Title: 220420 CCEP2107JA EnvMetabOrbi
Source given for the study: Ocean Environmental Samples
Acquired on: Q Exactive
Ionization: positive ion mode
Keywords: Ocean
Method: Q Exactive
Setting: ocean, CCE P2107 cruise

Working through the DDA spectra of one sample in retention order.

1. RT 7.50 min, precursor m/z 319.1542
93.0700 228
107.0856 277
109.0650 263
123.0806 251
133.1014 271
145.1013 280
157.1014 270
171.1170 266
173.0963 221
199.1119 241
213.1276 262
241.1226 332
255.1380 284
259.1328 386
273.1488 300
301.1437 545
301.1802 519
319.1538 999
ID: The ion is C18H23O5+. May be an in-source fragment. (p = 0.99).
Assigned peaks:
  319.1538: C18H23O5+ precursor
  301.1437: C18H21O4+
  273.1488: C17H21O3+
  259.1328: C16H19O3+
  255.1380: C17H19O2+
  241.1226: C16H17O2+
  213.1276: C15H17O+
  199.1119: C14H15O+
  173.0963: C12H13O+
  171.1170: C13H15+
  157.1014: C12H13+
  123.0806: C8H11O+
  109.0650: C7H9O+
  107.0856: C8H11+
  93.0700: C7H9+

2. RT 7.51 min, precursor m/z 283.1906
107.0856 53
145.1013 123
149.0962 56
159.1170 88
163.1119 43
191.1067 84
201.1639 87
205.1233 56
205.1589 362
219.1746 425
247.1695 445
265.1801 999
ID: Ion C16H27O4+, likely [M+H]+ of C16H26O4; structure open. (p = 0.98).
Assigned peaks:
  265.1801: C16H25O3+
  247.1695: C16H23O2+
  219.1746: C15H23O+
  205.1589: C14H21O+
  205.1233: C13H17O2+
  201.1639: C15H21+
  163.1119: C11H15O+
  107.0856: C8H11+

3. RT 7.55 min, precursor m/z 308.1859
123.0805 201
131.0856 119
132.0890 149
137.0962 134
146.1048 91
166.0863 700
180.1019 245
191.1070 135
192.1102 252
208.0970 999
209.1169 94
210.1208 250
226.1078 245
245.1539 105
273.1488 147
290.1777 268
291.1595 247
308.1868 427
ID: The ion is C17H26NO4+. (p = 1.00).
Assigned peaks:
  308.1868: C17H26NO4+ precursor
  291.1595: C17H23O4+
  273.1488: C17H21O3+
  245.1539: C16H21O2+
  226.1078: C11H16NO4+
  209.1169: C12H17O3+
  208.0970: C11H14NO3+
  191.1070: C12H15O2+
  180.1019: C10H14NO2+
  166.0863: C9H12NO2+
  137.0962: C9H13O+
  123.0805: C8H11O+

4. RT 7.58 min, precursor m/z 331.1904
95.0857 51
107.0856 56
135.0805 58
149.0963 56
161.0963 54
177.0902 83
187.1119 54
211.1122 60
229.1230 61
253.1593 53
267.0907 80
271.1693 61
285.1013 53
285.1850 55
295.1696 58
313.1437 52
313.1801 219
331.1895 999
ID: The ion is C20H27O4+. (p = 0.99).
Assigned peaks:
  331.1895: C20H27O4+ precursor
  313.1801: C20H25O3+
  295.1696: C20H23O2+
  285.1850: C19H25O2+
  271.1693: C18H23O2+
  253.1593: C18H21O+
  229.1230: C15H17O2+
  211.1122: C15H15O+
  187.1119: C13H15O+
  177.0902: C11H13O2+
  161.0963: C11H13O+
  135.0805: C9H11O+
  107.0856: C8H11+
  95.0857: C7H11+

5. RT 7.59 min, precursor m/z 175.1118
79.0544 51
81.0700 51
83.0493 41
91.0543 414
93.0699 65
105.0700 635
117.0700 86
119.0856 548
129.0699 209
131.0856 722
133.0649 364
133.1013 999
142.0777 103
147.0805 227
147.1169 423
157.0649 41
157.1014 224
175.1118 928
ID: The ion is C12H15O+. May be an in-source fragment. (p = 1.00).
Assigned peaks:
  175.1118: C12H15O+ precursor
  157.1014: C12H13+
  147.1169: C11H15+
  147.0805: C10H11O+
  142.0777: C11H10+•
  133.0649: C9H9O+
  129.0699: C10H9+
  119.0856: C9H11+
  117.0700: C9H9+
  105.0700: C8H9+
  93.0699: C7H9+
  91.0543: C7H7+
  83.0493: C5H7O+
  81.0700: C6H9+
  79.0544: C6H7+

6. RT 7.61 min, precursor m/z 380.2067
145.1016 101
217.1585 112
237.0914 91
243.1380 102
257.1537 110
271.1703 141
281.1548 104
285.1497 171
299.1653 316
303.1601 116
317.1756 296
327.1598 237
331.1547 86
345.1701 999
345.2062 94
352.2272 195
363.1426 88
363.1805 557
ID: Ion C20H30NO6+, likely [M+NH4]+ of C20H26O6; structure open. (p = 0.97).
Assigned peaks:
  363.1805: C20H27O6+
  345.1701: C20H25O5+
  331.1547: C19H23O5+
  327.1598: C20H23O4+
  317.1756: C19H25O4+
  303.1601: C18H23O4+
  299.1653: C19H23O3+
  285.1497: C18H21O3+
  281.1548: C19H21O2+
  271.1703: C18H23O2+
  257.1537: C17H21O2+
  243.1380: C16H19O2+
  217.1585: C15H21O+

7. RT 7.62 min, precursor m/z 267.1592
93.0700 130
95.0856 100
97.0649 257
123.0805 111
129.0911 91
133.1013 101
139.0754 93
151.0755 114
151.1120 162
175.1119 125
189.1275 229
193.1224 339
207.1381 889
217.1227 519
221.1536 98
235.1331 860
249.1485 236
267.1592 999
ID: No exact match. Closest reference: Methyl jasmonate, CCC=CCC1C(=O)CCC1CC(=O)OC ([M+H]+ 225.1485), shifted by +42.0106 (+C2H2O). (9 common, 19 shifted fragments) Formula C15H22O4, [M+H]+. The scaffold is a hypothesis.
Assigned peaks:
  267.1592: C15H23O4+ precursor
  249.1485: C15H21O3+
  235.1331: C14H19O3+
  217.1227: C14H17O2+
  207.1381: C13H19O2+
  193.1224: C12H17O2+
  189.1275: C13H17O+
  175.1119: C12H15O+
  151.1120: C10H15O+
  151.0755: C9H11O2+
  139.0754: C8H11O2+
  123.0805: C8H11O+
  97.0649: C6H9O+
  95.0856: C7H11+
  93.0700: C7H9+

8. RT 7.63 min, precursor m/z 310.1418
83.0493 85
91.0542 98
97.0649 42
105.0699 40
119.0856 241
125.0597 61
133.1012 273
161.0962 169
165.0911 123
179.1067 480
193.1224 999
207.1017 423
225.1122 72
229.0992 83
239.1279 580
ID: The ion is C13H25ClNO5+. (p = 0.92).
Assigned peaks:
  229.0992: C12H18ClO2+
  193.1224: C12H17O2+
  179.1067: C11H15O2+
  165.0911: C10H13O2+
  161.0962: C11H13O+
  125.0597: C7H9O2+
  119.0856: C9H11+
  105.0699: C8H9+
  97.0649: C6H9O+
  91.0542: C7H7+
  83.0493: C5H7O+
